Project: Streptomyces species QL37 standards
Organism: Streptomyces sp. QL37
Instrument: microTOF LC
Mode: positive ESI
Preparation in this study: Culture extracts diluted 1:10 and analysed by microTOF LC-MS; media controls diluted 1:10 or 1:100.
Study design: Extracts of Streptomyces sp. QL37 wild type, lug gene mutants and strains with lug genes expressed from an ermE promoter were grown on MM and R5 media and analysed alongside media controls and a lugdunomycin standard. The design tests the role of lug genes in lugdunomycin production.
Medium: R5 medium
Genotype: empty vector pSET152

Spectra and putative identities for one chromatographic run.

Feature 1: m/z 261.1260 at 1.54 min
120.080 100 C8H10N+
170.070 45
261.122 24 C14H17N2O3+ precursor
103.053 17 C8H7+
114.053 15
91.052 11 C2H7N2O2+
121.080 10
215.118 9 C13H15N2O+ (CH2O2 lost)
160.111 8 C11H14N+
187.120 8
233.133 6
107.048 5 C7H7O+
126.042 4
169.062 4
171.082 4
108.042 3
86.056 3
93.068 3
96.046 3
216.125 3
243.117 3
113.037 3
168.079 3
188.111 2
118.065 2
141.065 2
161.113 2
197.106 2
131.054 2
124.056 2
143.084 2
153.061 2
144.054 2
146.054 2
152.055 2
128.058 2
The ion is C14H17N2O3+.

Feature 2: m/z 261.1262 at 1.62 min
120.080 100 C8H10N+
170.070 46
261.125 25 C14H17N2O3+ precursor
114.054 20 C5H8NO2+
121.081 9
103.052 9 C3H7N2O2+
233.130 7 C13H17N2O2+ (CO lost)
126.043 5
169.060 4
171.076 4
86.053 3
215.123 3
187.121 3
131.049 3
153.070 3
115.054 3
188.109 3
141.066 2
91.049 2
244.102 2
98.042 2
160.113 2
105.067 2
113.035 1
216.111 1
104.051 1
234.136 1
152.059 1
151.045 1
148.083 1
124.060 1
118.062 1
The ion is C14H17N2O3+. Class: Carboxylic acids and derivatives.

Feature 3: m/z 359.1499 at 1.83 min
305.118 100 C20H17O3+ (3 H2O lost)
179.034 79 C9H7O4+
281.120 76 C18H17O3+ (C2H6O3 lost)
323.128 72 C20H19O4+ (2 H2O lost)
277.124 55 C19H17O2+ (CH6O4 lost)
263.109 49 C18H15O2+ (C2H8O4 lost)
163.039 41 C9H7O3+
306.120 27
290.097 24
324.132 22
264.114 20
295.135 18 C19H19O3+ (CH2O2 + H2O lost)
262.100 18
279.136 18 C19H19O2+ (CH4O4 lost)
261.127 17 C19H17O+ (CH6O5 lost)
287.109 16 C20H15O2+ (H8O4 lost)
165.053 15 C9H9O3+
283.103 15
246.104 14
291.099 14 C19H15O3+ (CH8O3 lost)
278.121 13
189.056 12 C11H9O3+
259.114 11 C19H15O+
308.101 11
241.096 11
282.118 11
247.091 10
243.112 8
245.110 8
135.042 8 C8H7O2+
265.088 8 C17H13O3+ (C3H10O3 lost)
121.063 7 C8H9O+
237.096 7
253.107 7 C13H17O5+
239.079 6
233.104 6 C10H17O6+
Likely formula C20H22O6 ([M+H]+, ion C20H23O6+).
Structure candidates for C20H22O6 [M+H]+, most likely first: COc1cccc2c1C(O)C1(O)C=CC3=C(C(=O)CC(C)(O)C3)C1C2O: 0.32; COc1cccc2c1C(O)C1(O)C=CC3=C(C(=O)CC(C)C3O)C1C2O: 0.13; something else: 0.55

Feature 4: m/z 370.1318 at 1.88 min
293.084 100 C18H13O4+ (C2H7NO2 lost)
265.088 53 C17H13O3+
307.100 46 C19H15O4+ (CH5NO2 lost)
311.094 45 C18H15O5+ (C2H5NO lost)
269.084 41
335.093 24 C20H15O5+ (H2O + NH3 lost)
353.104 23 C20H17O6+ (NH3 lost)
294.086 18
292.078 12 C14H14NO6+ (C6H6 lost)
317.083 10 C20H13O4+ (2 H2O + NH3 lost)
266.089 10
308.102 9
291.101 8 C19H15O3+ (CH5NO3 lost)
247.076 8 C17H11O2+
312.095 7
270.086 6
289.088 6 C19H13O3+ (CH7NO3 lost)
275.073 6 C18H11O3+ (C2H9NO3 lost)
267.072 5
283.097 5 C17H15O4+ (C3H5NO2 lost)
336.098 5
279.099 5 C18H15O3+ (C2H5NO3 lost)
354.109 5
268.075 4 C19H10NO+
250.065 4
251.073 4
276.079 4
278.062 4
296.070 3
248.084 3
274.065 3
318.086 3
264.082 2
261.088 2
254.059 2
295.088 2
The ion is C20H20NO6+.

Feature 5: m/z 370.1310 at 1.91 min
293.082 100 C18H13O4+ (C2H7NO2 lost)
265.088 63 C17H13O3+
311.092 56 C18H15O5+ (C2H5NO lost)
307.099 55 C19H15O4+ (CH5NO2 lost)
269.082 49 C16H13O4+
353.103 36 C20H17O6+ (NH3 lost)
335.093 30 C20H15O5+ (H2O + NH3 lost)
294.086 21
292.079 17 C14H14NO6+ (C6H6 lost)
308.102 15
266.089 12
317.085 12
291.102 11 C19H15O3+ (CH5NO3 lost)
312.096 11
247.078 11 C17H11O2+
279.099 9 C18H15O3+ (C2H5NO3 lost)
270.088 8
289.085 8 C19H13O3+ (CH7NO3 lost)
283.100 7
336.101 6
267.067 6 C16H11O4+
276.074 6
275.068 6 C18H11O3+ (C2H9NO3 lost)
354.106 5
268.074 4 C19H10NO+
309.109 4 C19H17O4+ (CH3NO2 lost)
278.059 4
295.083 4
274.062 4
251.073 4
248.082 4
250.065 4
264.086 3
290.090 3
296.066 3
318.086 3
Likely formula C20H19NO6 ([M+H]+, ion C20H20NO6+).

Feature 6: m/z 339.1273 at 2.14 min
279.104 100 C18H15O3+ (C2H4O2 lost)
293.120 49 C19H17O3+ (CH2O2 lost)
251.109 49 C17H15O2+ (C3H4O3 lost)
239.074 41
297.115 40 C18H17O4+ (C2H2O lost)
278.096 32
261.094 30
339.126 25 C20H19O5+ precursor
275.109 19 C19H15O2+ (CH2O2 + H2O lost)
240.078 17
280.107 16
262.099 15
264.081 13
238.099 11
255.104 11 C16H15O3+ (C4H4O2 lost)
303.104 10 C20H15O3+ (2 H2O lost)
294.123 9
321.114 8 C20H17O4+ (H2O lost)
265.115 8
248.086 7
252.109 7
263.080 7
260.087 7
298.118 6
220.089 6
236.084 6
237.092 6 C16H13O2+
276.111 6
259.110 6 C19H15O+ (CH4O4 lost)
282.091 5
253.089 5 C16H13O3+ (C4H6O2 lost)
247.083 5
250.098 4
249.089 4 C17H13O2+ (C3H6O3 lost)
233.097 3
245.095 3
Likely formula C20H18O5 ([M+H]+, ion C20H19O5+).
Structure candidates for C20H18O5 [M+H]+, most likely first: COc1cccc2c1C1Oc3ccc4c(c3C2O1)C(=O)CC(C)(O)C4: 0.33; COc1cccc2c1C1OC2C23OC12C=CC1=C3C(=O)CC(C)(O)C1: 0.08; 12-deoxo-12-hydroxy-8-O-methyltetrangomycin, COc1cccc2c1C(=O)c1ccc3c(c1C2O)C(=O)CC(C)(O)C3: 0.07; something else: 0.52

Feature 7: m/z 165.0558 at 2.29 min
135.043 100 C8H7O2+ (CH2O lost)
107.048 85 C7H7O+ (C2H2O2 lost)
165.055 27 C9H9O3+ precursor
91.049 25
121.028 21 C7H5O2+ (C2H4O lost)
136.044 15
105.062 13
119.049 13 C8H7O+ (CH2O2 lost)
103.050 13
117.028 12
109.063 10 C7H9O+ (C2O2 lost)
94.038 9
108.050 9
93.039 9
163.040 6
92.054 6
118.031 5
147.043 5 C9H7O2+ (H2O lost)
137.061 4 C8H9O2+ (CO lost)
122.036 4
150.031 4
123.051 3
89.035 3
106.035 3
95.044 3
120.046 2
126.054 2
79.053 2
133.022 2
The ion is C9H9O3+.

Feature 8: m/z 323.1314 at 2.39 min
265.088 100 C17H13O3+ (C3H6O lost)
273.094 93 C19H13O2+ (CH6O2 lost)
323.130 78 C20H19O4+ precursor
266.095 69
305.119 62 C20H17O3+ (H2O lost)
291.102 48 C19H15O3+ (CH4O lost)
250.065 44
251.073 41 C16H11O3+ (C4H8O lost)
290.097 41
263.106 40 C18H15O2+ (C2H4O2 lost)
274.097 28
277.120 28 C19H17O2+ (CH2O2 lost)
287.109 28 C20H15O2+ (2 H2O lost)
292.108 27
288.116 26
281.119 25 C18H17O3+ (C2H2O lost)
306.123 25
262.099 23
248.084 22
247.078 19
280.111 17
224.083 17
245.096 16 C18H13O+ (C2H6O3 lost)
249.082 15
267.098 14
275.079 13
261.091 12 C18H13O2+ (C2H6O2 lost)
237.092 12 C16H13O2+ (C4H6O2 lost)
278.118 10
246.102 10
259.109 10 C19H15O+ (CH2O2 + H2O lost)
308.108 10
276.087 9
233.067 8
293.115 8 C19H17O3+ (CH2O lost)
264.105 8
The ion is C20H19O4+.

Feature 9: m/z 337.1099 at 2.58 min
319.098 100 C20H15O4+ (H2O lost)
291.103 51 C19H15O3+ (CH2O2 lost)
295.099 32 C18H15O4+ (C2H2O lost)
320.102 21
276.080 17
253.086 15 C16H13O3+ (C4H4O2 lost)
293.119 15 C19H17O3+ (CO2 lost)
277.082 15
273.093 14 C19H13O2+ (CH2O2 + H2O lost)
296.103 13
292.104 11
290.096 10
245.097 9 C18H13O+ (C2H4O4 lost)
261.091 8 C18H13O2+ (C2H4O3 lost)
249.083 8
337.109 8 C20H17O5+ precursor
301.088 7 C20H13O3+ (2 H2O lost)
321.111 7
248.084 7
274.099 7
264.055 7
302.093 7
279.077 6
278.091 6
259.076 5
263.094 5
252.080 4
247.081 4
289.088 4
258.070 4
304.076 4
238.062 4
236.052 3
231.080 3
262.085 3
303.100 3
Formula C20H16O5, ion [M+H]+. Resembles 3-hydroxy-8-methoxy-3-methyl-2,4-dihydrobenzo[a]anthracene-1,7,12-trione (COc1cccc2c1C(=O)c1ccc3c(c1C2=O)C(=O)CC(C)(O)C3) but not peak for peak; possibly an isomer.

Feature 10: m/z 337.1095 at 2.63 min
319.097 100 C20H15O4+ (H2O lost)
295.098 81 C18H15O4+ (C2H2O lost)
291.101 42 C19H15O3+ (CH2O2 lost)
280.074 42
337.108 25 C20H17O5+ precursor
304.074 22
320.099 20
276.077 20
273.092 16 C19H13O2+ (CH2O2 + H2O lost)
296.099 12
281.078 10
301.087 10 C20H13O3+ (2 H2O lost)
292.100 9
277.083 9
261.089 9 C18H13O2+ (C2H4O3 lost)
289.081 8
245.096 7 C18H13O+ (C2H4O4 lost)
293.096 7
307.096 6
317.085 5
248.085 5
302.090 5
274.091 5
279.073 4
303.098 4
305.078 4
290.090 4
278.081 4
294.088 4
321.106 3
265.057 3
253.082 3
264.071 3
263.086 3
259.075 3
249.078 3
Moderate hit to 3-hydroxy-8-methoxy-3-methyl-2,4-dihydrobenzo[a]anthracene-1,7,12-trione, COc1cccc2c1C(=O)c1ccc3c(c1C2=O)C(=O)CC(C)(O)C3; C20H16O5 as [M+H]+. The formula is firmer than the structure.

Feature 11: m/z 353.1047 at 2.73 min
311.094 100 C18H15O5+ (C2H2O lost)
335.093 63 C20H15O5+ (H2O lost)
269.083 23 C16H13O4+ (C4H4O2 lost)
307.098 18 C19H15O4+ (CH2O2 lost)
312.096 18
336.097 12
293.081 11 C18H13O4+ (C2H4O2 lost)
292.075 10
289.086 7 C19H13O3+ (CH2O2 + H2O lost)
317.084 5 C20H13O4+ (2 H2O lost)
333.112 4
270.087 4
308.102 4
268.075 4
265.084 4 C17H13O3+ (C3H4O3 lost)
353.102 3 C20H17O6+ precursor
254.060 3
305.115 3
291.077 3
290.094 3
261.092 3 C18H13O2+ (C2H4O4 lost)
294.087 2
253.083 2
274.063 2
309.108 2
275.073 2 C18H11O3+ (C2H6O3 lost)
251.074 2
337.102 2
277.082 2
264.080 2
263.078 2
279.092 2
247.076 2
313.098 1
278.068 1
276.078 1
C20H16O6, seen as [M+H]+. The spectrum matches 3,6-dihydroxy-8-methoxy-3-methyl-2,4-dihydrobenzo[a]anthracene-1,7,12-trione, COc1cccc2c1C(=O)c1c(O)cc3c(c1C2=O)C(=O)CC(C)(O)C3 (MSI level 2).

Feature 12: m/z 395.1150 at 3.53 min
303.104 100 C20H15O3+ (C2H4O4 lost)
304.106 23
291.102 18 C19H15O3+
305.120 12 C20H17O3+ (C2H2O4 lost)
377.105 10 C22H17O6+ (H2O lost)
275.107 8 C19H15O2+
279.103 8 C18H15O3+
317.086 7
262.101 7
331.096 7 C21H15O4+ (CH2O2 + H2O lost)
315.105 6 C21H15O3+ (CH4O4 lost)
333.115 6 C21H17O4+ (CH2O3 lost)
260.088 6
292.105 5
300.078 5
277.120 5 C19H17O2+
273.092 4 C19H13O2+
274.099 4
378.106 3
287.103 3
290.096 3
261.094 3
306.116 3
316.091 3
318.086 2
245.099 2
272.087 2
288.086 2
259.106 2
232.087 2
332.103 2
320.107 2
278.114 2
276.094 2
302.087 2
201.054 2
Likely formula C22H18O7 ([M+H]+, ion C22H19O7+).

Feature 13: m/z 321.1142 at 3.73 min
321.115 100 C20H17O4+ precursor
291.102 66 C19H15O3+ (CH2O lost)
293.117 41 C19H17O3+ (CO lost)
306.090 34
303.100 21 C20H15O3+ (H2O lost)
289.084 20 C19H13O3+ (CH4O lost)
248.086 19
305.111 19
288.078 18
276.083 18
292.101 16
260.084 14
263.077 13
281.119 12
261.090 12 C18H13O2+ (C2H4O2 lost)
304.104 11
259.084 11
277.108 11
294.118 10
279.101 10 C18H15O3+ (C2H2O lost)
278.095 10
290.098 10
232.089 8
262.096 8
307.096 8 C19H15O4+ (CH2 lost)
273.085 6
247.077 6 C17H11O2+ (C3H6O2 lost)
275.095 6
249.087 5
271.080 4
280.102 4
264.082 4
319.092 4
233.095 4 C17H13O+ (C3H4O3 lost)
274.104 4
272.083 3
The ion is C20H17O4+.

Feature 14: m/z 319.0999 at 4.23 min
319.099 100 C20H15O4+ precursor
304.074 85
273.090 21 C19H13O2+ (CH2O2 lost)
305.079 15
316.099 14
276.079 13
291.103 12 C19H15O3+ (CO lost)
301.087 10 C20H13O3+ (H2O lost)
317.102 7
245.097 7 C18H13O+ (C2H2O3 lost)
302.089 6
261.091 6 C18H13O2+ (C2H2O2 lost)
274.092 5
248.084 4
289.082 4
275.078 4
247.077 4 C17H11O2+ (C3H4O2 lost)
277.081 4
258.069 4
259.077 4 C18H11O2+ (C2H4O2 lost)
260.084 4
287.071 3
272.085 3
292.107 3
303.079 3
202.077 3
283.077 3
286.071 3
290.094 3
230.075 3
231.080 3
271.083 2
279.104 2
255.081 2
256.088 2
217.100 2
The ion is C20H15O4+.

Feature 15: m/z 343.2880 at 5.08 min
325.277 100 C20H37O3+ (H2O lost)
251.238 74 C17H31O+ (C3H8O3 lost)
95.083 66
121.100 63 C9H13+
233.227 51 C17H29+
109.099 44 C8H13+
135.115 37 C10H15+
93.067 34
107.083 32
326.279 23
97.094 15
149.134 13 C11H17+
123.116 12 C9H15+
234.232 10
252.241 9
122.103 9
91.049 8
125.094 7 C8H13O+
163.148 7 C12H19+
111.104 6
139.110 5 C9H15O+
99.077 5
110.103 4
137.132 4 C10H17+
177.161 4
96.088 4
94.072 4
108.087 4
136.121 4
139.003 4
151.146 3
105.069 3
327.280 3
153.125 2
167.153 2
150.135 2
Lipid MG 17:1 (C20H38O4, [M+H]+); chains and positions are not fixed.

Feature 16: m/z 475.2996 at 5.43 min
363.175 100 C20H28O4P+
251.049 92
307.113 90 C16H20O4P+
364.176 25
308.114 19
252.051 11
419.235 5 C24H36O4P+ (C4H8 lost)
365.179 2
309.115 2
147.118 1
420.238 1
253.053 1
175.015 1
Likely formula C28H43O4P ([M+H]+, ion C28H44O4P+). Class: Organic phosphoric acids and derivatives.
Structure candidates for C28H43O4P [M+H]+, most likely first: bis(2,4-ditert-butylphenyl) hydrogen phosphate, CC(C)(C)c1ccc(OP(=O)(O)Oc2ccc(C(C)(C)C)cc2C(C)(C)C)c(C(C)(C)C)c1: 0.30; bis(2,6-ditert-butylphenyl) hydrogen phosphate, CC(C)(C)c1cccc(C(C)(C)C)c1OP(=O)(O)Oc1c(C(C)(C)C)cccc1C(C)(C)C: 0.07; CC(C)(C)CC(C)(C)c1ccc(OP(=O)(O)Oc2ccc(C(C)(C)CC(C)(C)C)cc2)cc1: 0.04; bis(3,5-ditert-butylphenyl) hydrogen phosphate, CC(C)(C)c1cc(OP(=O)(O)Oc2cc(C(C)(C)C)cc(C(C)(C)C)c2)cc(C(C)(C)C)c1: 0.03; something else: 0.56

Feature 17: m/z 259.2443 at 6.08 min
121.101 100 C9H13+
189.163 92 C14H21+ (C5H10 lost)
107.083 92
133.100 81 C10H13+
135.115 77
149.134 67 C11H17+
95.085 65 C7H11+
177.165 65 C13H21+ (C6H10 lost)
119.084 59 C9H11+
105.069 57 C8H9+
93.066 54
91.048 53
109.100 47 C8H13+
147.115 31
190.165 29
259.241 19 C19H31+ precursor
123.118 15 C9H15+
161.127 15
134.101 13
96.087 12
203.179 12 C15H23+ (C4H8 lost)
163.147 11 C12H19+ (C7H12 lost)
175.148 11 C13H19+ (C6H12 lost)
243.065 11
137.131 11 C10H17+
178.163 11
108.085 11
150.132 10
117.069 10 C9H9+
110.101 9
146.110 9
97.097 8
106.065 8
131.080 7
122.107 7
136.127 7
The ion is C19H31+.
